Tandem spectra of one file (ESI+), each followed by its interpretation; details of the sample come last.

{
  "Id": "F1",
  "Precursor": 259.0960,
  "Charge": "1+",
  "data": [[79.0544,13,"C6H7+"],[97.0649,100,"C6H9O+"],[135.0441,7,"C8H7O2+"],[145.0284,6,"C9H5O2+"],[159.0440,8,"C10H7O2+"],[161.0234,24,"C9H5O3+ (loss of C6H10O)"],[163.0390,43,"C9H7O3+ (loss of C6H8O)"],[173.0235,43],[215.0704,54,"C13H11O3+ (loss of C2H4O)"],[259.0967,12,"precursor"]]
}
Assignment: Composition C15H15O4+; not identified further. Confidence 0.99. tR 9.0 min.

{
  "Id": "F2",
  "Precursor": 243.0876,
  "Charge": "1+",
  "data": [[145.0759,2,"C9H9N2+ (loss of C3H2N2O2)"],[170.0716,2,"C10H8N3+ (loss of C2H3NO2)"],[172.0871,33,"C10H10N3+ (loss of C2HNO2)"],[174.1023,1],[198.0662,8,"C11H8N3O+ (loss of CH3NO)"],[200.0818,3,"C11H10N3O+ (loss of HNCO)"],[216.0770,25,"C11H10N3O2+ (loss of HCN)"],[218.0935,1],[243.0878,100,"precursor"]]
}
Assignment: Putatively lumichrome (C12H10N4O2, [M+H]+): Cc1cc2nc3nc(O)nc(O)c3nc2cc1C Stereochemistry is not determined. tR 9.1 min.

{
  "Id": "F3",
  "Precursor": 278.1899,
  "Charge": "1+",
  "data": [[84.0809,11,"C5H10N+"],[91.0543,41,"C7H7+ benzyl/tropylium"],[105.0700,32,"C8H9+"],[117.0699,32,"C9H9+"],[155.0855,11,"C12H11+"],[191.0857,19,"C15H11+ (loss of C5H13N)"],[205.1013,10,"C16H13+ (piece *C=C1c2ccccc2CCc2ccccc21)"],[218.1094,12,"C17H14+•"],[233.1326,40,"C18H17+ (loss of C2H7N)"],[278.1901,100,"precursor"]]
}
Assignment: Neutral formula C20H23N ([M+H]+); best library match Amitriptyline, SMILES CN(C)CCC=C1c2ccccc2CCc2ccccc21. No standard was run, so an isomer is possible. (Benzenoids > Dibenzocycloheptenes). tR 9.2 min.

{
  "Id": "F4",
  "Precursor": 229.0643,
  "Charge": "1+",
  "data": [[80.0496,3],[82.0653,10,"C5H8N+"],[108.0444,12,"C6H6NO+"],[125.0710,9,"C6H9N2O+"],[132.0113,3],[158.0272,11,"C6H8NO2S+ (loss of C3H5NO)"],[184.0429,3],[186.0584,15,"C8H12NO2S+ (loss of HNCO)"],[212.0378,100,"C9H10NO3S+ (loss of NH3)"],[229.0644,72,"precursor"]]
}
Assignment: Composition C9H13N2O3S+; not identified further. Class: Carboxylic acids and derivatives. Confidence 0.99. tR 9.3 min.

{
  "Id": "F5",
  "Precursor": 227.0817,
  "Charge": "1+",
  "data": [[86.0966,1],[183.0549,1,"C11H7N2O+ (loss of C2H4O)"],[185.0710,17,"C11H9N2O+ (loss of C2H2O)"],[201.0658,2,"C11H9N2O2+ (loss of C2H2)"],[209.0712,15,"C13H9N2O+ (loss of H2O)"],[213.0660,2,"C12H9N2O2+ (loss of CH2)"],[227.0818,100,"precursor"]]
}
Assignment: Likely formula C13H10N2O2 ([M+H]+, ion C13H11N2O2+). Confidence 1.00. tR 9.3 min.
Chance of each structure for C13H10N2O2 [M+H]+: 1-(7-hydroxy-9H-pyrido[3,4-b]indol-1-yl)ethanone, CC(=O)c1nccc2c1[nH]c1cc(O)ccc12 (0.13) | 1-Acetyl-8-hydroxy-beta-carboline, CC(=O)c1nccc2c1[nH]c1c(O)cccc12 (0.13) | Sphecoline G, CC(=O)c1nc(O)cc2c1[nH]c1ccccc12 (0.05) | not listed (0.69)

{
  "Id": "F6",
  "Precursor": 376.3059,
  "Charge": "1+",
  "data": [[81.0700,10,"C6H9+"],[95.0857,9,"C7H11+"],[276.2316,13,"C18H30NO+"],[277.2161,9,"C18H29O2+ (loss of C2H13NO3)"],[294.2426,15,"C18H32NO2+ (loss of C2H10O3)"],[310.2734,7,"C19H36NO2+ (loss of CH6O3)"],[322.2744,13,"C20H36NO2+ (loss of 3 H2O)"],[340.2843,9,"C20H38NO3+ (loss of 2 H2O)"],[358.2955,31,"C20H40NO4+ (loss of H2O)"],[376.3062,100,"precursor"]]
}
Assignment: Likely formula C20H41NO5 ([M+H]+, ion C20H42NO5+). Confidence 0.92. tR 9.4 min.

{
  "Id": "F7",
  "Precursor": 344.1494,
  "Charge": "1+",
  "data": [[81.0701,7,"C6H9+"],[83.0856,5,"C6H11+"],[95.0856,10,"C7H11+"],[109.1012,8,"C8H13+"],[117.0335,10,"C8H5O+"],[145.0285,47,"C9H5O2+"],[151.0754,6,"C9H11O2+"],[177.0547,100,"C10H9O3+"],[308.2943,34],[326.3052,31]]
}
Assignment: Composition C19H22NO5+; not identified further. Class: Cinnamic acids and derivatives. Confidence 1.00. tR 9.4 min.

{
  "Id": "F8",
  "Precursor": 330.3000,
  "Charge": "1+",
  "data": [[81.0701,73,"C6H9+"],[83.0857,35,"C6H11+"],[93.0700,36,"C7H9+"],[95.0856,61,"C7H11+"],[107.0856,39,"C8H11+"],[109.1013,40,"C8H13+"],[205.1953,45],[259.2419,39,"C19H31+ (loss of H9NO3)"],[294.2787,100,"C19H36NO+ (loss of 2 H2O)"],[312.2888,68,"C19H38NO2+ (loss of H2O)"]]
}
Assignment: Likely formula C19H39NO3 ([M+H]+, ion C19H40NO3+). Confidence 0.87. tR 9.4 min.

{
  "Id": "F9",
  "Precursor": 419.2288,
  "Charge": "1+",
  "data": [[72.0811,100,"C4H10N+"],[129.1023,12,"C6H13N2O+"],[136.0758,52,"C8H10NO+"],[157.0974,6,"C7H13N2O2+"],[171.1493,7,"C9H19N2O+"],[221.0922,18,"C11H13N2O3+"],[235.1444,14,"C13H19N2O2+"],[263.1387,8,"C14H19N2O3+"],[275.1391,6,"C15H19N2O3+"],[320.1605,16,"C16H22N3O4+ (loss of C5H9NO)"]]
}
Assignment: Likely formula C21H30N4O5 ([M+H]+, ion C21H31N4O5+). Confidence 0.97. tR 9.5 min.
Chance of each structure for C21H30N4O5 [M+H]+: CC(C)C1NC(=O)CNC(=O)C(Cc2ccc(O)cc2)NC(=O)C(C(C)C)NC1=O (in silico) (0.17) | CC(C)C1NC(=O)C(Cc2ccc(O)cc2)NC(=O)CNC(=O)C(C(C)C)NC1=O (in silico) (0.07) | not listed (0.76)

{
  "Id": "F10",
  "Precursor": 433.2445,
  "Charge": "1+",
  "data": [[72.0811,83,"C4H10N+"],[136.0758,100,"C8H10NO+"],[143.1180,18,"C7H15N2O+"],[171.1130,17,"C8H15N2O2+"],[171.1494,17,"C9H19N2O+"],[207.1129,33,"C11H15N2O2+"],[235.1079,52,"C12H15N2O3+"],[235.1443,20,"C13H19N2O2+"],[263.1387,18,"C14H19N2O3+"],[334.1761,26,"C17H24N3O4+ (loss of C5H9NO)"]]
}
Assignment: Likely formula C22H32N4O5 ([M+H]+, ion C22H33N4O5+). Class: Carboxylic acids and derivatives. Confidence 0.97. tR 9.8 min.
Chance of each structure for C22H32N4O5 [M+H]+: CC1NC(=O)C(Cc2ccc(O)cc2)NC(=O)C(C(C)C)NC(=O)C(C(C)C)NC1=O (in silico) (0.09) | CC1NC(=O)C(C(C)C)NC(=O)C(C(C)C)NC(=O)C(Cc2ccc(O)cc2)NC1=O (in silico) (0.08) | not listed (0.83)

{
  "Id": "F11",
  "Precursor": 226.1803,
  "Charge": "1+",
  "data": [[81.0701,29,"C6H9+"],[83.0857,29,"C6H11+"],[93.0700,15,"C7H9+"],[95.0856,27,"C7H11+"],[97.1012,20,"C7H13+"],[107.0856,21,"C8H11+"],[121.1012,18,"C9H13+"],[163.1482,31,"C12H19+ (loss of CH5NO2)"],[180.1748,68,"C12H22N+ (loss of CH2O2)"],[226.1804,100,"precursor"]]
}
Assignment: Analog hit: Brassylic acid | O=C(O)CCCCCCCCCCCC(=O)O | [M+H-H2O]+ | delta -0.9840 | +HN -O. (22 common, 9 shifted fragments) Ion formula C13H24NO2+. Suggests O replaced by NH (such as acid to amide). The link is tentative. tR 10.0 min.

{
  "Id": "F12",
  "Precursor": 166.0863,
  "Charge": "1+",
  "data": [[106.0652,3],[115.9642,4],[120.0809,7,"C8H10N+ (loss of CH2O2)"],[130.0652,100,"C9H8N+ (loss of 2 H2O)"],[142.9670,4],[148.0758,68,"C9H10NO+ (loss of H2O)"],[166.0863,6,"precursor"]]
}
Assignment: Likely formula C9H11NO2 ([M+H]+, ion C9H12NO2+). Confidence 0.97. tR 10.0 min.
Chance of each structure for C9H11NO2 [M+H]+: 2-(Ethylamino)benzoic acid, CCNc1ccccc1C(=O)O (0.37) | 2-(Dimethylamino)benzoic acid, CN(C)c1ccccc1C(=O)O (0.06) | not listed (0.57)

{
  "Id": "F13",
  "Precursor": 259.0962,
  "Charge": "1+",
  "data": [[79.0545,13,"C6H7+"],[97.0649,100,"C6H9O+"],[112.0758,28],[135.0443,7,"C8H7O2+"],[159.0444,9,"C10H7O2+"],[161.0235,24,"C9H5O3+ (loss of C6H10O)"],[163.0392,43,"C9H7O3+ (loss of C6H8O)"],[173.0236,47],[215.0706,49,"C13H11O3+ (loss of C2H4O)"],[259.0959,17,"precursor"]]
}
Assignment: Composition C15H15O4+; not identified further. Confidence 0.99. tR 10.4 min.

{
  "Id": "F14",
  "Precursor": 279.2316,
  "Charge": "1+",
  "data": [[79.0545,9,"C6H7+"],[81.0701,85,"C6H9+"],[93.0701,12,"C7H9+"],[95.0857,100,"C7H11+"],[107.0857,9,"C8H11+"],[109.1014,47,"C8H13+"],[121.1014,11,"C9H13+"],[123.1170,18,"C9H15+"],[135.1170,8,"C10H15+"],[279.2319,36,"precursor"]]
}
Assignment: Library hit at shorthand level: FA 18:3 | C18H30O2 | [M+H]+. Double-bond position and branching are not determined. Belongs to fatty acid. tR 10.5 min.

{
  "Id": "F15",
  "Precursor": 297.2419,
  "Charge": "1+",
  "data": [[81.0701,100,"C6H9+"],[85.0650,17,"C5H9O+"],[93.0700,15,"C7H9+"],[95.0856,78,"C7H11+"],[99.0806,19,"C6H11O+"],[109.1014,39,"C8H13+"],[121.1014,15,"C9H13+"],[123.1170,20,"C9H15+"],[261.2215,13,"C18H29O+ (loss of 2 H2O)"],[279.2318,42,"C18H31O2+ (loss of H2O)"]]
}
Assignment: Composition C18H33O3+; not identified further. Confidence 1.00. tR 10.5 min.

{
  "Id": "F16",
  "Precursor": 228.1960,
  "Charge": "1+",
  "data": [[81.0701,45,"C6H9+"],[83.0858,34,"C6H11+"],[93.0700,13,"C7H9+"],[95.0857,100,"C7H11+"],[97.1013,22,"C7H13+"],[109.1013,57,"C8H13+"],[119.0858,13,"C9H11+"],[133.1014,18,"C10H13+ (loss of C3H13NO2)"],[175.1484,50,"C13H19+ (loss of 2 H2O + NH3)"],[193.1590,21,"C13H21O+ (loss of H2O + NH3)"]]
}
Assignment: Composition C13H26NO2+; not identified further. Class: Fatty Acyls. Confidence 1.00. tR 10.5 min.

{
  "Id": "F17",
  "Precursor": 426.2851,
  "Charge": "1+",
  "data": [[83.0857,17,"C6H11+"],[106.0500,19,"C3H8NO3+"],[118.0500,14,"C4H8NO3+"],[119.0858,8,"C9H11+"],[133.1014,8,"C10H13+"],[344.2584,8,"C22H34NO2+ (loss of CH6O4)"],[380.2803,21,"C22H38NO4+ (loss of CH2O2)"],[390.2643,13,"C23H36NO4+ (loss of 2 H2O)"],[408.2753,10,"C23H38NO5+ (loss of H2O)"],[426.2853,100,"precursor"]]
}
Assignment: Composition C23H40NO6+; not identified further. Confidence 0.97. tR 10.6 min.

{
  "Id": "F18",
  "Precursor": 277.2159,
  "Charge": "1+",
  "data": [[79.0544,33,"C6H7+"],[81.0701,39,"C6H9+"],[93.0700,54,"C7H9+"],[95.0856,36,"C7H11+"],[105.0700,16,"C8H9+"],[107.0856,45,"C8H11+"],[121.1013,38,"C9H13+"],[135.1169,60,"C10H15+"],[149.1326,16,"C11H17+"],[277.2160,100,"precursor"]]
}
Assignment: Composition C18H29O2+; not identified further. Confidence 1.00. tR 10.7 min.

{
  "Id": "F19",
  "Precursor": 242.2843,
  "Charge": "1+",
  "data": [[71.0859,25,"C5H11+"],[85.1014,17,"C6H13+"],[237.0073,5],[242.2845,100,"precursor"]]
}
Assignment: Composition C16H36N+; not identified further. Class: Organonitrogen compounds. Confidence 1.00. tR 10.7 min.

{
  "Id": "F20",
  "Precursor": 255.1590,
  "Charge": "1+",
  "data": [[95.0856,7,"C7H11+"],[109.1013,24,"C8H13+"],[111.0805,6,"C7H11O+"],[137.0962,8,"C9H13O+"],[139.0755,14,"C8H11O2+"],[149.1327,15,"C11H17+"],[151.1483,13,"C11H19+"],[167.1432,11,"C11H19O+ (loss of C3H4O3)"],[195.1381,100,"C12H19O2+ (loss of C2H4O2)"],[255.1590,10,"precursor"]]
}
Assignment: Composition C14H23O4+; not identified further. Confidence 0.99. tR 10.7 min.

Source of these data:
Source: Penicillium
Mass spectrometer: Q Exactive
Study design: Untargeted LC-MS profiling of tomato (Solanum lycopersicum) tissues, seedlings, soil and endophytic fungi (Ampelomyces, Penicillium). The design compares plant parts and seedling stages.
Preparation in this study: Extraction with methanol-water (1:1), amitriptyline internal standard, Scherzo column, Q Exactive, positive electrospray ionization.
Material: fungal Mycelia
Method: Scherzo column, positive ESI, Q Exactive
Extract: methanol-water (1:1)
Time: 1 week
Dataset: Tomato Endophyte Positive Mode
